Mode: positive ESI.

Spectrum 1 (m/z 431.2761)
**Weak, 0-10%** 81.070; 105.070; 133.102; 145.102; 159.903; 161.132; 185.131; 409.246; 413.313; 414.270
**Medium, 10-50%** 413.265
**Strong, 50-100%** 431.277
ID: C24H40NaO5+; most likely C24H40O5 as [M+Na]+. No structure assigned. Class: Steroids and steroid derivatives. Elutes at 5.2 min.
Candidates for C24H40O5 [M+Na]+, with the chance of each: 3a,7a,14a-(OH)3-5b-cholanic acid, CC(CCC(=O)O)C1CCC2(O)C3C(O)CC4CC(O)CCC4(C)C3CCC12C, p=0.09; cholic acid, CC(CCC(=O)O)C1CCC2C3C(O)CC4CC(O)CCC4(C)C3CC(O)C12C, p=0.06; CC(CCC(=O)O)C1CCC2C3C(CCC12C)C1(C)CCC(O)CC1CC3(O)O, p=0.06; avicholic acid, CC(CCC(=O)O)C1C(O)CC2C3C(O)CC4CC(O)CCC4(C)C3CCC21C, p=0.04; something else, p=0.75
Peak assignments: 81.070 = C6H9+; 105.070 = C8H9+; 145.102 = C11H13+; 161.132 = C12H17+; 413.265 = C24H38NaO4+ loss of H2O; 431.277 = C24H40NaO5+ (precursor)

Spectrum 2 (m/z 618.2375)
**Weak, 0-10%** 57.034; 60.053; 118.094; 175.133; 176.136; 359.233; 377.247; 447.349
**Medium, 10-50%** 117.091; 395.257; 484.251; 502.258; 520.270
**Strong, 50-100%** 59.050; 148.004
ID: C26H45NNaO10S2+; most likely C26H45NO10S2 as [M+Na]+. No structure assigned. Class: Steroids and steroid derivatives. Elutes at 5.2 min.
Peak assignments: 59.050 = C3H7O+; 117.091 = C6H13O2+; 148.004 = C2H7NNaO3S+; 175.133 = C9H19O3+; 520.270 = C26H43NNaO6S+ loss of H2O4S

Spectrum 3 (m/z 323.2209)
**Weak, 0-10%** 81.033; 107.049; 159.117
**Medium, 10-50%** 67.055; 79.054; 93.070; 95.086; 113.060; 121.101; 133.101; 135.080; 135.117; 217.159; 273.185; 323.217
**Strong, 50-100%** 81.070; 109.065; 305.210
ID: Composition C19H31O4+; not identified further. Elutes at 5.3 min.
Peak assignments: 67.055 = C5H7+; 79.054 = C6H7+; 81.033 = C5H5O+; 81.070 = C6H9+; 93.070 = C7H9+; 95.086 = C7H11+; 107.049 = C7H7O+; 109.065 = C7H9O+; 113.060 = C6H9O2+; 121.101 = C9H13+; 133.101 = C10H13+; 135.080 = C9H11O+; 135.117 = C10H15+; 159.117 = C12H15+; 217.159 = C15H21O+; 273.185 = C18H25O2+ loss of CH6O2; 305.210 = C19H29O3+ loss of H2O

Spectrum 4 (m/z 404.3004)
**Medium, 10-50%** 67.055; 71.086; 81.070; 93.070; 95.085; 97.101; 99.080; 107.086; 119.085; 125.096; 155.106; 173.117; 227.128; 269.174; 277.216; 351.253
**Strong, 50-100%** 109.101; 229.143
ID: C21H42NO6+; most likely C21H38O6 as [M+NH4]+. No structure assigned. Elutes at 5.2 min.
Peak assignments: 67.055 = C5H7+; 71.086 = C5H11+; 81.070 = C6H9+; 93.070 = C7H9+; 95.085 = C7H11+; 97.101 = C7H13+; 99.080 = C6H11O+; 107.086 = C8H11+; 109.101 = C8H13+; 119.085 = C9H11+; 125.096 = C8H13O+; 155.106 = C9H15O2+; 173.117 = C9H17O3+; 229.143 = C12H21O4+; 277.216 = C18H29O2+; 351.253 = C21H35O4+ loss of 2 H2O + NH3

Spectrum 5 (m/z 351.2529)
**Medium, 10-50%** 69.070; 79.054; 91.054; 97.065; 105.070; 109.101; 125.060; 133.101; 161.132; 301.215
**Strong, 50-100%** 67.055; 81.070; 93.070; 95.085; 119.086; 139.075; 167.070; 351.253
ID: Composition C21H35O4+; not identified further. Elutes at 5.4 min.
Peak assignments: 67.055 = C5H7+; 69.070 = C5H9+; 79.054 = C6H7+; 81.070 = C6H9+; 91.054 = C7H7+; 93.070 = C7H9+; 95.085 = C7H11+; 97.065 = C6H9O+; 105.070 = C8H9+; 109.101 = C8H13+; 119.086 = C9H11+; 125.060 = C7H9O2+; 133.101 = C10H13+; 139.075 = C8H11O2+; 161.132 = C12H17+; 167.070 = C9H11O3+; 301.215 = C20H29O2+ loss of CH6O2; 351.253 = C21H35O4+ (precursor)

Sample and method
Organism: Mus musculus
Instrument: Q Exactive
Preparation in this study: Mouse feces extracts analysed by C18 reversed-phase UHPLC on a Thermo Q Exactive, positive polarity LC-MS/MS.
Run details: medium: high-fat diet; material: feces
Study: SEED - Fpr1
